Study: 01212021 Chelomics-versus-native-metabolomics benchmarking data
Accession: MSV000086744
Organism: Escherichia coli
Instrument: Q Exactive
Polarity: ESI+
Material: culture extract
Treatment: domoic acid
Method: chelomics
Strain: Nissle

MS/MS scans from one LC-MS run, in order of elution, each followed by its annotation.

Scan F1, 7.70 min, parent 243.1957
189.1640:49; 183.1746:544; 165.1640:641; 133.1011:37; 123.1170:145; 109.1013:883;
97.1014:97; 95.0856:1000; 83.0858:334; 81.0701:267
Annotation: The ion is C14H27O3+.
Ranked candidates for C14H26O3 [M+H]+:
- 0.15 [(Z)-12-hydroxydodec-9-enyl] acetate, CC(=O)OCCCCCCCCC=CCCO
- 0.85 not listed
Peaks:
- 189.1640 C14H21+
- 183.1746 C12H23O+
- 165.1640 C12H21+
- 123.1170 C9H15+
- 109.1013 C8H13+
- 97.1014 C7H13+
- 95.0856 C7H11+
- 83.0858 C6H11+
- 81.0701 C6H9+

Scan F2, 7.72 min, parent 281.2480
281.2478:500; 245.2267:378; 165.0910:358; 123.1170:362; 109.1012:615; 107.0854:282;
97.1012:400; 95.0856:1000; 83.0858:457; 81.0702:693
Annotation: The ion is C18H33O2+.
Peaks:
- 281.2478 precursor
- 245.2267 C18H29+
- 123.1170 C9H15+
- 109.1012 C8H13+
- 107.0854 C8H11+
- 97.1012 C7H13+
- 95.0856 C7H11+
- 83.0858 C6H11+
- 81.0702 C6H9+

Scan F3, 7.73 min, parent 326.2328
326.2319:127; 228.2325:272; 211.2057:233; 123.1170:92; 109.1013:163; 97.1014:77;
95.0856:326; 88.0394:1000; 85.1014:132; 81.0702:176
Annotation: The ion is C18H32NO4+. Likely class: Carboxylic acids and derivatives.
Peaks:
- 326.2319 precursor
- 228.2325 C14H30NO+
- 211.2057 C14H27O+
- 123.1170 C9H15+
- 109.1013 C8H13+
- 97.1014 C7H13+
- 95.0856 C7H11+
- 88.0394 C3H6NO2+
- 85.1014 C6H13+
- 81.0702 C6H9+

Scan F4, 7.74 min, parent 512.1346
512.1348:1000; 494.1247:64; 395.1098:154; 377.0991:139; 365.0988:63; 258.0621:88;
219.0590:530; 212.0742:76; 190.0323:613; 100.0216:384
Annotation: C22H30N3O5S3+; most likely C22H29N3O5S3 as [M+H]+. No structure assigned.
Peaks:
- 512.1348 precursor
- 494.1247 C22H28N3O4S3+
- 395.1098 C18H23N2O4S2+
- 377.0991 C18H21N2O3S2+
- 365.0988 C17H21N2O3S2+
- 258.0621 C11H16NO2S2+
- 219.0590 C11H11N2OS+
- 212.0742 C10H14NO2S+
- 190.0323 C10H8NOS+
- 100.0216 C4H6NS+

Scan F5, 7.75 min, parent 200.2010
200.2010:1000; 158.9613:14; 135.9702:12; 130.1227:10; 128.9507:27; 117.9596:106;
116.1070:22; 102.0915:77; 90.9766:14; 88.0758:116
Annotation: C12H26NO+; most likely C12H25NO as [M+H]+. No structure assigned.
Ranked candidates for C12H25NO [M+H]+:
- 0.44 Dodecanamide, CCCCCCCCCCCC(N)=O
- 0.05 N,N-Dimethyldecanamide, CCCCCCCCCC(=O)N(C)C
- 0.51 not listed
Peaks:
- 200.2010 precursor
- 130.1227 C7H16NO+
- 116.1070 C6H14NO+
- 102.0915 C5H12NO+
- 88.0758 C4H10NO+

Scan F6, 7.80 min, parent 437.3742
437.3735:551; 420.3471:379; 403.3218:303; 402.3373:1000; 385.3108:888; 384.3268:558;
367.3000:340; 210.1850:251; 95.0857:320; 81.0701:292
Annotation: Ion C26H49N2O3+; neutral C26H48N2O3, RDBE 4; structure open.
Peaks:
- 437.3735 precursor
- 420.3471 C26H46NO3+
- 402.3373 C26H44NO2+
- 384.3268 C26H42NO+
- 210.1850 C13H24NO+
- 95.0857 C7H11+
- 81.0701 C6H9+

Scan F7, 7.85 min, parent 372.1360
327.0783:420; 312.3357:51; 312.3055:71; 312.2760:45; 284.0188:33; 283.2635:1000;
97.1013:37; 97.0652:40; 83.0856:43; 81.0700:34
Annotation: Unknown.

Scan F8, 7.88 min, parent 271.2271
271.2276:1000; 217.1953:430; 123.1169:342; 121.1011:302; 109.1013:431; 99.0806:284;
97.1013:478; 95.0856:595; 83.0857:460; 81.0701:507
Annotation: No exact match. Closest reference: 12-Hydroxy lauric acid, O=C(O)CCCCCCCCCCCO ([M+H]+ 217.1798), shifted by +54.0470 (+C4H6). Likely C16H30O3, observed as [M+H]+. The link is tentative.
Peaks:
- 271.2276 precursor
- 217.1953 C16H25+
- 123.1169 C9H15+
- 121.1011 C9H13+
- 109.1013 C8H13+
- 99.0806 C6H11O+
- 97.1013 C7H13+
- 95.0856 C7H11+
- 83.0857 C6H11+
- 81.0701 C6H9+

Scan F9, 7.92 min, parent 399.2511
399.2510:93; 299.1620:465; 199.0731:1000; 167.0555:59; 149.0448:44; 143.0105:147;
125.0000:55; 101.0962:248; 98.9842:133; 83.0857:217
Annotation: [M+H]+, C18H39O7P, CCCCOCCOP(=O)(OCCOCCCC)OCCOCCCC, Tri(butoxyethyl)phosphate [level 2].
Peaks:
- 399.2510 precursor
- 299.1620 C12H28O6P+ (*OP(=O)(OCCOCCCC)OCCOCCCC)
- 199.0731 C6H16O5P+
- 143.0105 C2H8O5P+
- 125.0000 C2H6O4P+
- 101.0962 C6H13O+ (*CCOCCCC)
- 98.9842 H4O4P+
- 83.0857 C6H11+

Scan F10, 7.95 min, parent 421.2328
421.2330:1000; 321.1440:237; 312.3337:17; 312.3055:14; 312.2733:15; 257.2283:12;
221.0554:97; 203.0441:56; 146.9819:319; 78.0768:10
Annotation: C18H39NaO7P+; most likely C18H39O7P as [M+Na]+. No structure assigned.
Ranked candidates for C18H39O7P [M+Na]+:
- 0.17 Tri(butoxyethyl)phosphate, CCCCOCCOP(=O)(OCCOCCCC)OCCOCCCC
- 0.83 not listed
Peaks:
- 421.2330 precursor
- 321.1440 C12H27NaO6P+
- 221.0554 C6H15NaO5P+
- 203.0441 C6H13NaO4P+
- 146.9819 C2H5NaO4P+

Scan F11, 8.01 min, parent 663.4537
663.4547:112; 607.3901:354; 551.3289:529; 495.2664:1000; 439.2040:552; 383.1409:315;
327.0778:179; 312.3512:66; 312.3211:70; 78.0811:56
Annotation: Level 3: C42H63O4P | [M+H]+ | Tris(2,4-di-tert-butylphenyl)phosphate or isomer | CC(C)(C)c1ccc(OP(=O)(Oc2ccc(C(C)(C)C)cc2C(C)(C)C)Oc2ccc(C(C)(C)C)cc2C(C)(C)C)c(C(C)(C)C)c1.
Peaks:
- 663.4547 precursor
- 607.3901 C38H56O4P+
- 551.3289 C34H48O4P+
- 495.2664 C30H40O4P+
- 439.2040 C26H32O4P+
- 383.1409 C22H24O4P+

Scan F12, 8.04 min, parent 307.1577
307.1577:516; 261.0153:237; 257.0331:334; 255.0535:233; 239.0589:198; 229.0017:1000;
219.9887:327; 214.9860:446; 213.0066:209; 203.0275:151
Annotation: No confident match or formula.

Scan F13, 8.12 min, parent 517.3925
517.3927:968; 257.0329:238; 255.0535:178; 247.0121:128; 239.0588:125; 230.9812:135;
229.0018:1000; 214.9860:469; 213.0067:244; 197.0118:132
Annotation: No annotation.

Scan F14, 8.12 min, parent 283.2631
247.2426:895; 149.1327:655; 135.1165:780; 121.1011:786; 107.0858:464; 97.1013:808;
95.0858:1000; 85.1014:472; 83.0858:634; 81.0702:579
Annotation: The ion is C18H35O2+.
Peaks:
- 247.2426 C18H31+
- 149.1327 C11H17+
- 135.1165 C10H15+
- 121.1011 C9H13+
- 107.0858 C8H11+
- 97.1013 C7H13+
- 95.0858 C7H11+
- 85.1014 C6H13+
- 83.0858 C6H11+
- 81.0702 C6H9+

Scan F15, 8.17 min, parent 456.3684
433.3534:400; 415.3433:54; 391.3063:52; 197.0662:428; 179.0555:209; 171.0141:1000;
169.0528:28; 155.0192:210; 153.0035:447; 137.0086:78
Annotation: Unassigned.

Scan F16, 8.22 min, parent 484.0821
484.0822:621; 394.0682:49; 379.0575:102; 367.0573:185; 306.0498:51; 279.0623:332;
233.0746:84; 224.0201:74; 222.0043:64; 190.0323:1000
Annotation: Not annotated.

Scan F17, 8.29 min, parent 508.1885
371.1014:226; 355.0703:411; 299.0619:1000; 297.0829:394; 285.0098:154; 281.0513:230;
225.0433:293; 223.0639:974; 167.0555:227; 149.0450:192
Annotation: Not annotated.

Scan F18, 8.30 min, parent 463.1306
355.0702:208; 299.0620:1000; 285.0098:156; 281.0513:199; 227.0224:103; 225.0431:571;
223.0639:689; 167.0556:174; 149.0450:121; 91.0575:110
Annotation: [M+H-2H2O]+ of C23H25F3N2O5S; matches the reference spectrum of CC1CN(c2ccc(OC(F)(F)F)cc2)CC(C)N1S(=O)(=O)c1cccc2c1CC(C(=O)O)C2. A positional isomer or stereoisomer could give the same spectrum.
Peaks:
- 299.0620 C16H9F2N2O2+
- 281.0513 C16H7F2N2O+
- 91.0575 C4H11S+

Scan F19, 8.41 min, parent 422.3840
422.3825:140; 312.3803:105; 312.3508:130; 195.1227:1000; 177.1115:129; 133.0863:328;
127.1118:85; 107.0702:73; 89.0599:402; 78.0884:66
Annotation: C23H52NO5+; most likely C23H48O5 as [M+NH4]+. No structure assigned.
Ranked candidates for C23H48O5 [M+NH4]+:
- 0.48 2-[2-[2-(2-pentadecoxyethoxy)ethoxy]ethoxy]ethanol, CCCCCCCCCCCCCCCOCCOCCOCCOCCO
- 0.52 not listed
Peaks:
- 422.3825 precursor
- 195.1227 C8H19O5+
- 127.1118 C8H15O+
- 107.0702 C4H11O3+

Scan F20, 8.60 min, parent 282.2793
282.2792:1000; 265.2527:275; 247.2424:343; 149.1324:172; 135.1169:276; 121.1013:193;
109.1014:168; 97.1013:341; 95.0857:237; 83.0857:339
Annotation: The ion is C18H36NO+. Possibly formed in the source.
Peaks:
- 282.2792 precursor
- 265.2527 C18H33O+
- 247.2424 C18H31+
- 149.1324 C11H17+
- 135.1169 C10H15+
- 121.1013 C9H13+
- 109.1014 C8H13+
- 97.1013 C7H13+
- 95.0857 C7H11+
- 83.0857 C6H11+

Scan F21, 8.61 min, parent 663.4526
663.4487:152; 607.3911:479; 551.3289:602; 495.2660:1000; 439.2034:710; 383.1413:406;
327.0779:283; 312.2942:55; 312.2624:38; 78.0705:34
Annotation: Level 3: C42H63O4P | [M+H]+ | Tris(2,4-di-tert-butylphenyl)phosphate or isomer | CC(C)(C)c1ccc(OP(=O)(Oc2ccc(C(C)(C)C)cc2C(C)(C)C)Oc2ccc(C(C)(C)C)cc2C(C)(C)C)c(C(C)(C)C)c1.
Peaks:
- 663.4487 precursor
- 607.3911 C38H56O4P+
- 551.3289 C34H48O4P+
- 495.2660 C30H40O4P+
- 439.2034 C26H32O4P+
- 383.1413 C22H24O4P+

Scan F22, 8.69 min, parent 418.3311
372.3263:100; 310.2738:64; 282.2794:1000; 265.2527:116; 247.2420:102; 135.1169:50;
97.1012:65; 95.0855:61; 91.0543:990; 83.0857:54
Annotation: The ion is C26H44NO3+.
Peaks:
- 372.3263 C25H42NO+
- 310.2738 C19H36NO2+
- 282.2794 C18H36NO+
- 265.2527 C18H33O+
- 247.2420 C18H31+
- 135.1169 C10H15+
- 97.1012 C7H13+
- 95.0855 C7H11+
- 91.0543 C7H7+
- 83.0857 C6H11+
